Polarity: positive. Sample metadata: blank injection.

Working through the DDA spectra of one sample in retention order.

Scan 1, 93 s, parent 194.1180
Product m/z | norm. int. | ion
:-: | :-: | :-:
72.081 | 1000 | C4H10N+
89.060 | 226 | 
105.034 | 134 | C7H5O+ (C4H11NO lost)
133.086 | 75 | 
141.971 | 125 | 
142.979 | 123 | 
149.060 | 757 | C9H9O2+ (C2H7N lost)
149.962 | 73 | 
170.973 | 282 | 
194.118 | 465 | C11H16NO2+ precursor
Annotation: C11H16NO2+; most likely C11H15NO2 as [M+H]+. No structure assigned.
Ranked candidates for C11H15NO2 [M+H]+: 2-(Dimethylamino)ethyl benzoate, CN(C)CCOC(=O)c1ccccc1: 0.40; other: 0.60

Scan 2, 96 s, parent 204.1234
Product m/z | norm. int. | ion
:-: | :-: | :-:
81.070 | 148 | C6H9+
109.065 | 1000 | C7H9O+ (C2H9NO3 lost)
110.068 | 97 | 
111.044 | 90 | C6H7O2+ (C3H11NO2 lost)
123.081 | 276 | C8H11O+ (CH7NO3 lost)
141.091 | 121 | C8H13O2+ (CH5NO2 lost)
169.086 | 653 | C9H13O3+ (H2O + NH3 lost)
170.089 | 80 | 
176.058 | 89 | 
177.066 | 119 | 
Annotation: C9H18NO4+; most likely C9H14O4 as [M+NH4]+. No structure assigned. Likely class: Lactones.
Ranked candidates for C9H14O4 [M+NH4]+: 3-(2,2-dimethyl-5-oxooxolan-3-yl)propanoic acid, CC1(C)OC(=O)CC1CCC(=O)O: 0.06; 3-hydroxy-5,5-dimethyl-3-(2-oxopropyl)oxolan-2-one, CC(=O)CC1(O)CC(C)(C)OC1=O: 0.04; other: 0.90

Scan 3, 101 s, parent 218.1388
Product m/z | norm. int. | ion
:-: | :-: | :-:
99.044 | 247 | C5H7O2+
123.081 | 64 | C8H11O+ (C2H9NO3 lost)
125.060 | 33 | 
127.076 | 58 | C7H11O2+ (C3H9NO2 lost)
137.096 | 60 | C9H13O+ (CH7NO3 lost)
141.091 | 37 | 
155.107 | 124 | C9H15O2+ (CH5NO2 lost)
165.091 | 241 | C10H13O2+ (2 H2O + NH3 lost)
183.102 | 1000 | C10H15O3+ (H2O + NH3 lost)
184.105 | 119 | 
Annotation: C10H20NO4+; most likely C10H16O4 as [M+NH4]+. No structure assigned.
Ranked candidates for C10H16O4 [M+NH4]+: 6,9-dioxo-decanoic acid, CC(=O)CCC(=O)CCCCC(=O)O: 0.18; other: 0.82

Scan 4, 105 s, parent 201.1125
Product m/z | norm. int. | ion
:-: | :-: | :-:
95.086 | 119 | C7H11+
99.044 | 1000 | C5H7O2+
123.081 | 167 | C8H11O+ (C2H6O3 lost)
125.060 | 141 | C7H9O2+ (C3H8O2 lost)
127.076 | 209 | C7H11O2+ (C3H6O2 lost)
137.096 | 239 | C9H13O+ (CH2O2 + H2O lost)
141.091 | 139 | C8H13O2+ (C2H4O2 lost)
155.107 | 303 | C9H15O2+ (CH2O2 lost)
165.091 | 352 | C10H13O2+ (2 H2O lost)
183.102 | 619 | C10H15O3+ (H2O lost)
Annotation: Composition C10H17O4+; not identified further.

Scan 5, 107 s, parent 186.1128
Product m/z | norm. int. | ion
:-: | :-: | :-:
55.935 | 136 | 
105.935 | 122 | 
109.065 | 772 | C7H9O+ (C2H7NO2 lost)
111.044 | 478 | C6H7O2+ (C3H9NO lost)
123.081 | 321 | C8H11O+ (CH5NO2 lost)
128.951 | 135 | 
151.076 | 1000 | C9H11O2+ (H2O + NH3 lost)
163.940 | 169 | 
169.086 | 653 | C9H13O3+ (NH3 lost)
170.089 | 99 | 
Annotation: C9H16NO3+; most likely C9H12O3 as [M+NH4]+. No structure assigned.
Ranked candidates for C9H12O3 [M+NH4]+: 3-methyl-2-(3-oxobutyl)-2H-furan-5-one, CC(=O)CCC1OC(=O)C=C1C: 0.21; other: 0.79

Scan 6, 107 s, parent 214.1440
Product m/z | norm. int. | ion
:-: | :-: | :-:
58.066 | 98 | 
84.960 | 93 | 
88.076 | 220 | 
95.049 | 143 | C6H7O+
109.065 | 65 | C7H9O+
123.081 | 79 | C8H11O+ (C3H9NO2 lost)
141.055 | 1000 | C7H9O3+ (C4H11N lost)
192.978 | 62 | 
196.134 | 115 | C11H18NO2+ (H2O lost)
214.144 | 83 | C11H20NO3+ precursor
Annotation: Composition C11H20NO3+; not identified further.

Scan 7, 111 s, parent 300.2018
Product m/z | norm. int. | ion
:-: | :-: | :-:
58.066 | 89 | 
87.044 | 37 | 
89.060 | 1000 | C4H9O2+
133.086 | 670 | C6H13O3+
164.921 | 140 | 
177.112 | 182 | 
186.913 | 36 | 
195.123 | 38 | 
283.175 | 618 | C12H27O7+ (NH3 lost)
284.179 | 63 | 
Annotation: Best structure, with high confidence: Hexaethylene glycol, OCCOCCOCCOCCOCCOCCO (C12H26O7, [M+NH4]+). Likely class: Organooxygen compounds.
Ranked candidates for C12H26O7 [M+NH4]+: Hexaethylene glycol, OCCOCCOCCOCCOCCOCCO: 0.93; other: 0.07

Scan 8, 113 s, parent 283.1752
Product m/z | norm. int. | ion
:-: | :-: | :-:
58.066 | 172 | 
67.055 | 57 | C5H7+
87.044 | 58 | C4H7O2+
89.060 | 1000 | C4H9O2+
113.060 | 56 | C6H9O2+
133.086 | 425 | C6H13O3+
164.920 | 88 | 
209.975 | 55 | 
224.757 | 57 | 
239.149 | 60 | C10H23O6+ (C2H4O lost)
Annotation: Best structure, with high confidence: Hexaethylene glycol, OCCOCCOCCOCCOCCOCCO (C12H26O7, [M+H]+). Likely class: Organooxygen compounds.
Ranked candidates for C12H26O7 [M+H]+: Hexaethylene glycol, OCCOCCOCCOCCOCCOCCO: 0.91; other: 0.09

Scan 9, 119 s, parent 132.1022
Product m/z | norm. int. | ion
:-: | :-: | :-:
69.070 | 48 | C5H9+ (CH5NO2 lost)
72.081 | 27 | 
72.937 | 222 | 
86.097 | 1000 | C5H12N+ (CH2O2 lost)
87.100 | 66 | 
90.948 | 86 | 
99.003 | 38 | 
113.964 | 165 | 
122.019 | 93 | 
132.102 | 36 | C6H14NO2+ precursor
Annotation: C6H14NO2+; most likely C6H13NO2 as [M+H]+. No structure assigned. Likely class: Carboxylic acids and derivatives.
Ranked candidates for C6H13NO2 [M+H]+: Leucine, CC(C)CC(N)C(=O)O: 0.23; Isoleucine, CCC(C)C(N)C(=O)O: 0.12; Norleucine, CCCCC(N)C(=O)O: 0.05; other: 0.60

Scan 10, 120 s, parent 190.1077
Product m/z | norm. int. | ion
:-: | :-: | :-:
58.066 | 964 | 
71.049 | 255 | C4H7O+
85.065 | 421 | C5H9O+
113.060 | 931 | C6H9O2+ (C2H7NO2 lost)
123.044 | 1000 | C7H7O2+ (CH9NO2 lost)
127.075 | 865 | C7H11O2+ (CH5NO2 lost)
155.070 | 585 | C8H11O3+ (H2O + NH3 lost)
159.065 | 318 | C7H11O4+ (CH5N lost)
167.977 | 513 | 
173.081 | 895 | C8H13O4+ (NH3 lost)
Annotation: Composition C8H16NO4+; not identified further.

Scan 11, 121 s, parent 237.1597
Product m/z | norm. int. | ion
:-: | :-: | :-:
58.066 | 89 | C3H8N+
90.977 | 81 | 
95.060 | 86 | C5H7N2+
115.039 | 67 | 
161.107 | 104 | C10H13N2+ (C3H8O2 lost)
201.139 | 110 | C13H17N2+ (2 H2O lost)
202.123 | 64 | C13H16NO+ (H2O + NH3 lost)
219.149 | 1000 | C13H19N2O+ (H2O lost)
220.153 | 142 | 
237.160 | 277 | C13H21N2O2+ precursor
Annotation: C13H21N2O2+; most likely C13H20N2O2 as [M+H]+. No structure assigned.

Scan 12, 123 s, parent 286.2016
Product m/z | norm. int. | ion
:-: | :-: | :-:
58.066 | 1000 | C3H8N+
59.069 | 24 | 
226.892 | 21 | 
254.889 | 24 | 
264.873 | 32 | 
268.191 | 127 | C15H26NO3+ (H2O lost)
286.201 | 297 | C15H28NO4+ precursor
Annotation: Composition C15H28NO4+; not identified further.
